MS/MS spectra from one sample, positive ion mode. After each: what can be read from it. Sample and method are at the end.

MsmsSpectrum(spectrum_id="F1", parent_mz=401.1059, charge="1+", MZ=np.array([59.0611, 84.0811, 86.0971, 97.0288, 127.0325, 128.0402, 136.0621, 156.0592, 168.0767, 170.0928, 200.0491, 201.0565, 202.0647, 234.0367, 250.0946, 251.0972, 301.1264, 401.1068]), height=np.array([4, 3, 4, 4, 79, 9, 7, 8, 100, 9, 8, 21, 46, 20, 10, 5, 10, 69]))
Likely formula C14H20N6O4S2 ([M+H]+, ion C14H21N6O4S2+). Retention time: 128 s.
Fragment ions: 97.0288 C5H5O2+; 127.0325 C5H7N2S+; 136.0621 C5H6N5+; 156.0592 C6H10N3S+; 168.0767 C7H10N3O2+; 170.0928 C7H12N3O2+; 200.0491 C7H10N3O2S+; 202.0647 C7H12N3O2S+ (loss of C7H9N3O2S); 234.0367 C7H12N3O2S2+ (loss of C7H9N3O2); 301.1264 C11H21N6S2+ (loss of C3O4); 401.1068 C14H21N6O4S2+ precursor
Candidates for C14H20N6O4S2 [M+H]+, with the chance of each: ovothiol A disulfide, Cn1cnc(SSc2ncn(C)c2CC(N)C(=O)O)c1CC(N)C(=O)O 0.44; Cn1cnc(CC(N)C(=O)O)c1SSc1c(CC(N)C(=O)O)ncn1C 0.14; other 0.42

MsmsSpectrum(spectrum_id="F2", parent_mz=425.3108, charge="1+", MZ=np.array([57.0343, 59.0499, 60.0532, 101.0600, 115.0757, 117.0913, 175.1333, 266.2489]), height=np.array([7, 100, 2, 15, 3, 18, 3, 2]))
C21H44O8, seen as [M+H]+. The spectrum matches PPG (7), C(OC(C)COC(C)CO)C(C)OCC(C)OCC(C)OCC(C)OCC(C)O (MSI level 2). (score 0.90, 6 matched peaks). Retention time: 142 s.
Fragment ions: 57.0343 C3H5O+; 59.0499 C3H7O+; 115.0757 C6H11O2+; 117.0913 C6H13O2+; 175.1333 C9H19O3+

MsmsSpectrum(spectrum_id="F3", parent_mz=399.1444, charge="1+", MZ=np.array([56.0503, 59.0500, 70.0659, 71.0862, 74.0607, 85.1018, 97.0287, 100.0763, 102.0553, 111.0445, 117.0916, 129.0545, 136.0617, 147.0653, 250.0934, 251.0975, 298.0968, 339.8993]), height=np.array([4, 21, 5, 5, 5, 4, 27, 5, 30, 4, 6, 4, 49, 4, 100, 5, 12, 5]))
[M]+ of C15H23N6O5S: S-adenosyl-L-methionine, C[S+](CCC(N)C(=O)O)CC1OC(n2cnc3c(N)ncnc32)C(O)C1O, or an isomer much like it. Likely class: 5'-deoxyribonucleosides. Retention time: 107 s.
Fragment ions: 56.0503 C3H6N+; 59.0500 C3H7O+; 70.0659 C4H8N+; 71.0862 C5H11+; 74.0607 C3H8NO+; 97.0287 C5H5O2+; 100.0763 C5H10NO+; 102.0553 C4H8NO2+; 111.0445 C6H7O2+; 117.0916 C6H13O2+; 147.0653 C6H11O4+; 250.0934 C10H12N5O3+ (loss of C5H11NO2S)
Candidates for C15H23N6O5S [M+H]+, with the chance of each: S-adenosyl-L-methionine, C[S+](CCC(N)C(=O)O)CC1OC(n2cnc3c(N)ncnc32)C(O)C1O 0.30; other 0.70

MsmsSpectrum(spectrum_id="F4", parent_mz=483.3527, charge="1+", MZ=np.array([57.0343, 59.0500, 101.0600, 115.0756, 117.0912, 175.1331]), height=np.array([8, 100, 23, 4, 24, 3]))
Putatively PPG (8) (C24H50O9, [M+H]+): CC(O)COC(C)COC(C)COC(C)COC(C)COC(C)COC(C)COC(C)CO. Retention time: 136 s.
Fragment ions: 57.0343 C3H5O+; 59.0500 C3H7O+; 115.0756 C6H11O2+; 117.0912 C6H13O2+; 175.1331 C9H19O3+

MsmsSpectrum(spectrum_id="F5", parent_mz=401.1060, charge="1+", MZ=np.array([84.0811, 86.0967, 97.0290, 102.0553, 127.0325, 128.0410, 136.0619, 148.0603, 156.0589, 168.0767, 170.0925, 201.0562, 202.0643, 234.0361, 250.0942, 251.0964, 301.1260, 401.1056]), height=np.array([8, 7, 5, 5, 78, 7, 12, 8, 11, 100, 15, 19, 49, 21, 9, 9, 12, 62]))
Likely formula C14H20N6O4S2 ([M+H]+, ion C14H21N6O4S2+). Likely class: Carboxylic acids and derivatives. Retention time: 117 s.
Fragment ions: 84.0811 C5H10N+; 86.0967 C5H12N+; 97.0290 C5H5O2+; 102.0553 C4H8NO2+; 127.0325 C5H7N2S+; 136.0619 C5H6N5+; 148.0603 C5H10NO4+; 156.0589 C6H10N3S+; 168.0767 C7H10N3O2+; 170.0925 C7H12N3O2+; 202.0643 C7H12N3O2S+ (loss of C7H9N3O2S); 251.0964 C11H15N4OS+ (loss of C3H6N2O3S); 401.1056 C14H21N6O4S2+ precursor
Candidates for C14H20N6O4S2 [M+H]+, with the chance of each: ovothiol A disulfide, Cn1cnc(SSc2ncn(C)c2CC(N)C(=O)O)c1CC(N)C(=O)O 0.44; Cn1cnc(CC(N)C(=O)O)c1SSc1c(CC(N)C(=O)O)ncn1C 0.14; other 0.42

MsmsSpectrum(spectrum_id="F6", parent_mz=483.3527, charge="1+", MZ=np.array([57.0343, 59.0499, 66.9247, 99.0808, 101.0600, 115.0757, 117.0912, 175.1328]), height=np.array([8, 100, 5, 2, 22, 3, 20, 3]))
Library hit: PPG (8); C24H50O9; [M+H]+; CC(O)COC(C)COC(C)COC(C)COC(C)COC(C)COC(C)COC(C)CO. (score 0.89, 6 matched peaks). Retention time: 142 s.
Fragment ions: 57.0343 C3H5O+; 59.0499 C3H7O+; 99.0808 C6H11O+; 115.0757 C6H11O2+; 117.0912 C6H13O2+; 175.1328 C9H19O3+

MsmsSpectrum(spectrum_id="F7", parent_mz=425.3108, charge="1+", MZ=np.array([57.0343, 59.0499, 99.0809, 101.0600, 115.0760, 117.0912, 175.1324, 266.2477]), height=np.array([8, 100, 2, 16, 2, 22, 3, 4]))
[M+H]+, C21H44O8, CC(O)COC(C)COC(C)COC(C)COC(C)COC(C)COC(C)CO, PPG (7) [level 2]. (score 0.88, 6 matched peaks). Retention time: 131 s.
Fragment ions: 57.0343 C3H5O+; 59.0499 C3H7O+; 99.0809 C6H11O+; 115.0760 C6H11O2+; 117.0912 C6H13O2+

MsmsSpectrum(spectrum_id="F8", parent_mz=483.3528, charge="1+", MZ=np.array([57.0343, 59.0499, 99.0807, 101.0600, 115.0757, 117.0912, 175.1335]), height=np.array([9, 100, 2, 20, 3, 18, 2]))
C24H50O9, seen as [M+H]+. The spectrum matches PPG (8), CC(O)COC(C)COC(C)COC(C)COC(C)COC(C)COC(C)COC(C)CO (MSI level 2). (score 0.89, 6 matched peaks). Retention time: 111 s.
Fragment ions: 57.0343 C3H5O+; 59.0499 C3H7O+; 99.0807 C6H11O+; 115.0757 C6H11O2+; 117.0912 C6H13O2+; 175.1335 C9H19O3+

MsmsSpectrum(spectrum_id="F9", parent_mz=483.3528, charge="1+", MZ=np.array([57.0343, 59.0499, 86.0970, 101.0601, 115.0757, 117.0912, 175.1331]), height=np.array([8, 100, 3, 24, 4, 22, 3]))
Neutral formula C24H50O9 ([M+H]+); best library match PPG (8), SMILES CC(O)COC(C)COC(C)COC(C)COC(C)COC(C)COC(C)COC(C)CO. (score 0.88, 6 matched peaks). Retention time: 119 s.
Fragment ions: 57.0343 C3H5O+; 59.0499 C3H7O+; 115.0757 C6H11O2+; 117.0912 C6H13O2+; 175.1331 C9H19O3+

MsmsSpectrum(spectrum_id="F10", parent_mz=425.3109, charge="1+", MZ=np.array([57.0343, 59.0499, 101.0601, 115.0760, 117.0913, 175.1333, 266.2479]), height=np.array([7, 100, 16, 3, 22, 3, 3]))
[M+H]+ of PPG (7) (C21H44O8); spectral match. CC(O)COC(C)COC(C)COC(C)COC(C)COC(C)COC(C)CO. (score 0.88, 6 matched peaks). Retention time: 137 s.
Fragment ions: 57.0343 C3H5O+; 59.0499 C3H7O+; 115.0760 C6H11O2+; 117.0913 C6H13O2+; 175.1333 C9H19O3+

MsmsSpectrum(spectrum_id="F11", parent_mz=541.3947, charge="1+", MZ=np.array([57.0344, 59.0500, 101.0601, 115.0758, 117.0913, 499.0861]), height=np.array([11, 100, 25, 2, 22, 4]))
[M+H]+ of PPG (9) (C27H56O10); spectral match. CC(O)COC(C)COC(C)COC(C)COC(C)COC(C)COC(C)COC(C)COC(C)CO. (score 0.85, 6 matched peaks). Retention time: 129 s.
Fragment ions: 57.0344 C3H5O+; 59.0500 C3H7O+; 115.0758 C6H11O2+; 117.0913 C6H13O2+

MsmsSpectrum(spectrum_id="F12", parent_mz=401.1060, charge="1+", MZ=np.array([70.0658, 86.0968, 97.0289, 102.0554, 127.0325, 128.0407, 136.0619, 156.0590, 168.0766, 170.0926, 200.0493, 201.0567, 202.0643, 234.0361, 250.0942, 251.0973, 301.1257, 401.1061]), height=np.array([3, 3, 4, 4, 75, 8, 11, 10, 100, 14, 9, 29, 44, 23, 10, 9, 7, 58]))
Likely formula C14H20N6O4S2 ([M+H]+, ion C14H21N6O4S2+). Retention time: 111 s.
Fragment ions: 127.0325 C5H7N2S+; 136.0619 C5H6N5+; 156.0590 C6H10N3S+; 168.0766 C7H10N3O2+; 170.0926 C7H12N3O2+; 200.0493 C7H10N3O2S+; 202.0643 C7H12N3O2S+ (loss of C7H9N3O2S); 251.0973 C11H15N4OS+ (loss of C3H6N2O3S); 401.1061 C14H21N6O4S2+ precursor
Candidates for C14H20N6O4S2 [M+H]+, with the chance of each: ovothiol A disulfide, Cn1cnc(SSc2ncn(C)c2CC(N)C(=O)O)c1CC(N)C(=O)O 0.44; Cn1cnc(CC(N)C(=O)O)c1SSc1c(CC(N)C(=O)O)ncn1C 0.14; other 0.42

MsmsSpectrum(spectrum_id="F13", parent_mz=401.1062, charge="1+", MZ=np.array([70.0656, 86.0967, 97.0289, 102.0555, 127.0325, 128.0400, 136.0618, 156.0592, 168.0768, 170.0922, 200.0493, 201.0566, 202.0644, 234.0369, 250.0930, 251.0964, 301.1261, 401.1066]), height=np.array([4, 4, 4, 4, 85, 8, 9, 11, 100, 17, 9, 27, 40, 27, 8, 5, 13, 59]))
Likely formula C14H20N6O4S2 ([M+H]+, ion C14H21N6O4S2+). Retention time: 123 s.
Fragment ions: 86.0967 C5H12N+; 97.0289 C5H5O2+; 127.0325 C5H7N2S+; 156.0592 C6H10N3S+; 168.0768 C7H10N3O2+; 170.0922 C7H12N3O2+; 200.0493 C7H10N3O2S+; 202.0644 C7H12N3O2S+ (loss of C7H9N3O2S); 234.0369 C7H12N3O2S2+ (loss of C7H9N3O2); 251.0964 C11H15N4OS+ (loss of C3H6N2O3S); 401.1066 C14H21N6O4S2+ precursor
Candidates for C14H20N6O4S2 [M+H]+, with the chance of each: ovothiol A disulfide, Cn1cnc(SSc2ncn(C)c2CC(N)C(=O)O)c1CC(N)C(=O)O 0.44; Cn1cnc(CC(N)C(=O)O)c1SSc1c(CC(N)C(=O)O)ncn1C 0.14; other 0.42

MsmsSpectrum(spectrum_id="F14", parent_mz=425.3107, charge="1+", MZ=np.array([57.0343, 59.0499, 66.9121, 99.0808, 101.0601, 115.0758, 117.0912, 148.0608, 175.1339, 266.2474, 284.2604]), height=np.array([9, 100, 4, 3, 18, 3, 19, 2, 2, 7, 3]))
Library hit: PPG (7); C21H44O8; [M+H]+; O(CC(C)OCC(C)OCC(C)O)C(C)COC(C)COC(C)COC(C)CO. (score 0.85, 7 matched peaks). Retention time: 109 s.
Fragment ions: 57.0343 C3H5O+; 59.0499 C3H7O+; 99.0808 C6H11O+; 115.0758 C6H11O2+; 117.0912 C6H13O2+; 175.1339 C9H19O3+

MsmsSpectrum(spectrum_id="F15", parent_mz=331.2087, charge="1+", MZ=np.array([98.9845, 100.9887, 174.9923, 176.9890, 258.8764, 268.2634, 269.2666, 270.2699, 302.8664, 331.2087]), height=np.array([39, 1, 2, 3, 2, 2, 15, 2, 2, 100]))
Likely formula C15H32O6 ([M+Na]+, ion C15H32NaO6+). Another ion of the same compound would help confirm this. Retention time: 138 s.

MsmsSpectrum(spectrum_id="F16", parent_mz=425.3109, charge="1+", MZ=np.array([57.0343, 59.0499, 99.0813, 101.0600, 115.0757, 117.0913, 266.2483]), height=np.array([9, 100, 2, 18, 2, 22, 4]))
PPG (7), C21H44O8, [M+H]+, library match (level 2). SMILES CC(O)COC(C)COC(C)COC(C)COC(C)COC(C)COC(C)CO. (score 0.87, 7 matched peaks). Retention time: 125 s.
Fragment ions: 57.0343 C3H5O+; 59.0499 C3H7O+; 99.0813 C6H11O+; 115.0757 C6H11O2+; 117.0913 C6H13O2+

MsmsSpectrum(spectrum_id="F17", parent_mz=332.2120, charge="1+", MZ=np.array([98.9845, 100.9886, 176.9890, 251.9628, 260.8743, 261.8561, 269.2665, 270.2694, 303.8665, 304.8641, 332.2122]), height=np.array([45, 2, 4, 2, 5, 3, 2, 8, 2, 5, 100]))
No confident match or formula. Retention time: 142 s.

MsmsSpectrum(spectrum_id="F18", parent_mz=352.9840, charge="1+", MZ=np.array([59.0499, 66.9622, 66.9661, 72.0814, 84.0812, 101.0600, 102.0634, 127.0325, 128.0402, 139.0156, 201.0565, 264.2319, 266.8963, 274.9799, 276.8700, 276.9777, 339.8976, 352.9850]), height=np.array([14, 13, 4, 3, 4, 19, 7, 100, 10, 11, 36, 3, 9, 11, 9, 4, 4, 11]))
Unassigned. Retention time: 130 s.

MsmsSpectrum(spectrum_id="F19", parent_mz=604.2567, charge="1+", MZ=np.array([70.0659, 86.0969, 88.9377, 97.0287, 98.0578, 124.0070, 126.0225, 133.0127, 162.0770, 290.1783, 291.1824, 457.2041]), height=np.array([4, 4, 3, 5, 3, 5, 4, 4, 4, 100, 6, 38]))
Unassigned. Retention time: 121 s.

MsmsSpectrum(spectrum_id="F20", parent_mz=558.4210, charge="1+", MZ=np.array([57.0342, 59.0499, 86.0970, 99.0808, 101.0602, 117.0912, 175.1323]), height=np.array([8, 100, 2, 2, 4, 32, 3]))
[M+NH4]+ of C27H56O10: PPG (9), CC(O)COC(C)COC(C)COC(C)COC(C)COC(C)COC(C)COC(C)COC(C)CO, or an isomer much like it. Retention time: 119 s.
Fragment ions: 57.0342 C3H5O+; 59.0499 C3H7O+; 117.0912 C6H13O2+
Candidates for C27H56O10 [M+NH4]+, with the chance of each: PPG (9), CC(O)COC(C)COC(C)COC(C)COC(C)COC(C)COC(C)COC(C)COC(C)CO 0.49; other 0.51

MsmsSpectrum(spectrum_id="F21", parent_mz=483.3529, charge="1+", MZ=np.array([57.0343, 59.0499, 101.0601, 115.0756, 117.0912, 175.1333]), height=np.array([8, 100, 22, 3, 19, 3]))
Putatively PPG (8) (C24H50O9, [M+H]+): C(OC(C)COC(C)COC(C)CO)C(C)OCC(C)OCC(C)OCC(C)OCC(C)O. Retention time: 125 s.
Fragment ions: 57.0343 C3H5O+; 59.0499 C3H7O+; 115.0756 C6H11O2+; 117.0912 C6H13O2+; 175.1333 C9H19O3+

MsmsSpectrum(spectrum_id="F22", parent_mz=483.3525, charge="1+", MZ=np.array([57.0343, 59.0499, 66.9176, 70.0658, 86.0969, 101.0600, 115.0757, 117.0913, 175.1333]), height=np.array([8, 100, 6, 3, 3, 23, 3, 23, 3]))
C24H50O9, seen as [M+H]+. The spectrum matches PPG (8), CC(O)COC(C)COC(C)COC(C)COC(C)COC(C)COC(C)COC(C)CO (MSI level 2). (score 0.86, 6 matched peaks). Retention time: 105 s.
Fragment ions: 57.0343 C3H5O+; 59.0499 C3H7O+; 115.0757 C6H11O2+; 117.0913 C6H13O2+; 175.1333 C9H19O3+

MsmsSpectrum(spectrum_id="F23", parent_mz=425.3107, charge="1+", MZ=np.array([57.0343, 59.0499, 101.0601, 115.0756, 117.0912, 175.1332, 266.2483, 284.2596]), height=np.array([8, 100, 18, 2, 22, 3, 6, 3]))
[M+H]+, C21H44O8, CC(O)COC(C)COC(C)COC(C)COC(C)COC(C)COC(C)CO, PPG (7) [level 2]. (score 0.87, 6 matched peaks). Retention time: 120 s.
Fragment ions: 57.0343 C3H5O+; 59.0499 C3H7O+; 115.0756 C6H11O2+; 117.0912 C6H13O2+; 175.1332 C9H19O3+

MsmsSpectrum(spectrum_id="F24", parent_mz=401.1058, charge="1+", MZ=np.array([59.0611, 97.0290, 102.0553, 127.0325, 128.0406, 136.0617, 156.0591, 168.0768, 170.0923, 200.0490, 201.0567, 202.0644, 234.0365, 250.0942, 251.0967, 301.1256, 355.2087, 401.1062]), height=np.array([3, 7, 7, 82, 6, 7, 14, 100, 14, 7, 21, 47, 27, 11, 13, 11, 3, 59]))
Likely formula C14H20N6O4S2 ([M+H]+, ion C14H21N6O4S2+). Likely class: Carboxylic acids and derivatives. Retention time: 106 s.
Fragment ions: 97.0290 C5H5O2+; 102.0553 C4H8NO2+; 127.0325 C5H7N2S+; 156.0591 C6H10N3S+; 168.0768 C7H10N3O2+; 170.0923 C7H12N3O2+; 200.0490 C7H10N3O2S+; 202.0644 C7H12N3O2S+ (loss of C7H9N3O2S); 234.0365 C7H12N3O2S2+ (loss of C7H9N3O2); 251.0967 C11H15N4OS+ (loss of C3H6N2O3S); 401.1062 C14H21N6O4S2+ precursor
Candidates for C14H20N6O4S2 [M+H]+, with the chance of each: ovothiol A disulfide, Cn1cnc(SSc2ncn(C)c2CC(N)C(=O)O)c1CC(N)C(=O)O 0.44; Cn1cnc(CC(N)C(=O)O)c1SSc1c(CC(N)C(=O)O)ncn1C 0.14; other 0.42

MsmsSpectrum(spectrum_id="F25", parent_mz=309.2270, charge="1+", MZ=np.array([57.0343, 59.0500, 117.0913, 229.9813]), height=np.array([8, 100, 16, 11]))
Likely formula C15H32O6 ([M+H]+, ion C15H33O6+). Likely class: Organooxygen compounds. Retention time: 107 s.
Fragment ions: 57.0343 C3H5O+; 59.0500 C3H7O+; 117.0913 C6H13O2+ (loss of C9H20O4)
Candidates for C15H32O6 [M+H]+, with the chance of each: PPG (5), CC(O)COC(C)COC(C)COC(C)COC(C)CO 0.28; CC(O)COCC(C)OC(C)COCC(C)OC(C)CO 0.08; CC(O)COC(C)COCC(C)OCC(C)OCC(C)O 0.04; OCCCOCCCOCCCOCCCOCCCO 0.03; other 0.57

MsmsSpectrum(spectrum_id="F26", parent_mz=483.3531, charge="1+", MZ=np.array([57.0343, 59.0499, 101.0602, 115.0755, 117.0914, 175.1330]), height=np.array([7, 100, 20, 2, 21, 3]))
Neutral formula C24H50O9 ([M+H]+); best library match PPG (8), SMILES CC(O)COC(C)COC(C)COC(C)COC(C)COC(C)COC(C)COC(C)CO. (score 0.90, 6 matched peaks). Retention time: 130 s.
Fragment ions: 57.0343 C3H5O+; 59.0499 C3H7O+; 115.0755 C6H11O2+; 117.0914 C6H13O2+; 175.1330 C9H19O3+

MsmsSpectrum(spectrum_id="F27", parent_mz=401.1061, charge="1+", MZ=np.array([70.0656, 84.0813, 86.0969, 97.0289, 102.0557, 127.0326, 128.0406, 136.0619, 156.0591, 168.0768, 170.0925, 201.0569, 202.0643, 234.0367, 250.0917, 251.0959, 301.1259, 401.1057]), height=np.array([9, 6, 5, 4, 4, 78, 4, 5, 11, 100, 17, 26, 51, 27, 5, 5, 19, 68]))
Likely formula C14H20N6O4S2 ([M+H]+, ion C14H21N6O4S2+). Retention time: 134 s.
Fragment ions: 70.0656 C4H8N+; 84.0813 C5H10N+; 86.0969 C5H12N+; 97.0289 C5H5O2+; 102.0557 C4H8NO2+; 127.0326 C5H7N2S+; 156.0591 C6H10N3S+; 168.0768 C7H10N3O2+; 170.0925 C7H12N3O2+; 202.0643 C7H12N3O2S+ (loss of C7H9N3O2S); 234.0367 C7H12N3O2S2+ (loss of C7H9N3O2); 401.1057 C14H21N6O4S2+ precursor
Candidates for C14H20N6O4S2 [M+H]+, with the chance of each: ovothiol A disulfide, Cn1cnc(SSc2ncn(C)c2CC(N)C(=O)O)c1CC(N)C(=O)O 0.44; Cn1cnc(CC(N)C(=O)O)c1SSc1c(CC(N)C(=O)O)ncn1C 0.14; other 0.42

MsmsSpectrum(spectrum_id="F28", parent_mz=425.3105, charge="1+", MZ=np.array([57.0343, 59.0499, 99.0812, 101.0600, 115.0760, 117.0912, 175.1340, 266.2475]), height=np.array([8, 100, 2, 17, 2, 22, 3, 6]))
[M+H]+ of PPG (7) (C21H44O8); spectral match. O(CC(C)OCC(C)O)C(C)COC(C)COC(C)COC(C)COC(C)CO. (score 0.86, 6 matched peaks). Retention time: 114 s.
Fragment ions: 57.0343 C3H5O+; 59.0499 C3H7O+; 99.0812 C6H11O+; 115.0760 C6H11O2+; 117.0912 C6H13O2+; 175.1340 C9H19O3+

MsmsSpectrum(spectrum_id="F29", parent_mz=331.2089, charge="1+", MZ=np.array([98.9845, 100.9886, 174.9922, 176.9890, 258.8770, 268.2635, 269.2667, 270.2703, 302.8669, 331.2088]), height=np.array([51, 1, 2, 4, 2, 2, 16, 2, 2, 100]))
Likely formula C15H32O6 ([M+Na]+, ion C15H32NaO6+). Another ion of the same compound would help confirm this. Retention time: 128 s.

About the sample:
Species: Bathymodiolus gladius
MS platform: Q Exactive
Preparation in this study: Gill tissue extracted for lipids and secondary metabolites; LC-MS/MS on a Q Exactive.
Material: gill tissue
Data set: Bathymodiolus comp
Keywords: metabolomics
Repository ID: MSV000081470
